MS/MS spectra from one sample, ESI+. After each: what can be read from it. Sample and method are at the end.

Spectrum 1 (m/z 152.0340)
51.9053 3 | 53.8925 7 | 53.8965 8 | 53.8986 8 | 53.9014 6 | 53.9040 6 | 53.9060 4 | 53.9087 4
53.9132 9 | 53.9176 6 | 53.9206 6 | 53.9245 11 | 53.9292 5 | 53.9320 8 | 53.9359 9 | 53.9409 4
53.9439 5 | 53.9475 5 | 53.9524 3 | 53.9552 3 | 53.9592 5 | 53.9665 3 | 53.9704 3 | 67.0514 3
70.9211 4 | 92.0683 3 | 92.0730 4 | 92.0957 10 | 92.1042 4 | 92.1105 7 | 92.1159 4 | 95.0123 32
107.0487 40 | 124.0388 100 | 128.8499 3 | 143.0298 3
Composition C7H6NO3+; not identified further. Estimated probability 0.99. Elutes at 2.7 min.
Peaks: 95.0123 = C5H3O2+ (loss of C2H3NO); 124.0388 = C6H6NO2+ (loss of CO)

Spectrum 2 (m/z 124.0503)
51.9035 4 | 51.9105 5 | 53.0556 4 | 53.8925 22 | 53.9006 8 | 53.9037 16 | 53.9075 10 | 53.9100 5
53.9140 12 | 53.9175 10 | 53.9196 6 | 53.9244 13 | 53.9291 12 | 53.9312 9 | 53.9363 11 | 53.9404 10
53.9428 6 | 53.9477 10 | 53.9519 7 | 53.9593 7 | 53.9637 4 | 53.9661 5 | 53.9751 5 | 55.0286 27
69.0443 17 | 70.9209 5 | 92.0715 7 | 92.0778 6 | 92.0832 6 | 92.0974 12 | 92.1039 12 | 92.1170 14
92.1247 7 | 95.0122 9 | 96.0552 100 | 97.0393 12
Composition C5H6N3O+; not identified further. Estimated probability 0.96. Elutes at 3.8 min.
Peaks: 55.0286 = C2H3N2+ (loss of C3H3NO); 69.0443 = C3H5N2+ (loss of C2HNO); 96.0552 = C4H6N3+ (loss of CO); 97.0393 = C4H5N2O+ (loss of HCN)

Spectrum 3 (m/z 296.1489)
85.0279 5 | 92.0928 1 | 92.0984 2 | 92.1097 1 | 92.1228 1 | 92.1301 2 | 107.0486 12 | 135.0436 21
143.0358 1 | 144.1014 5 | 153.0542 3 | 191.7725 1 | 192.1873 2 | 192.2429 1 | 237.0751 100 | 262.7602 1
Composition C15H22NO5+; not identified further. Estimated probability 1.00. Elutes at 4.1 min.
Peaks: 85.0279 = C4H5O2+; 107.0486 = C7H7O+; 135.0436 = C8H7O2+; 144.1014 = C7H14NO2+; 237.0751 = C12H13O5+ (loss of C3H9N)

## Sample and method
Source: Homo sapiens
Instrument: LTQ Orbitrap
Study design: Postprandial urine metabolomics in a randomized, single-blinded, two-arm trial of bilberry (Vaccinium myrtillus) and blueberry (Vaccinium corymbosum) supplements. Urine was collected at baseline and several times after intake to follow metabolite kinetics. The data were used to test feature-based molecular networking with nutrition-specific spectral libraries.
Run details: material: urine; method: positive ionization, DDA, LTQ Orbitrap; treatment: bilberry (Vaccinium myrtillus) supplement; time: 360 min
Project: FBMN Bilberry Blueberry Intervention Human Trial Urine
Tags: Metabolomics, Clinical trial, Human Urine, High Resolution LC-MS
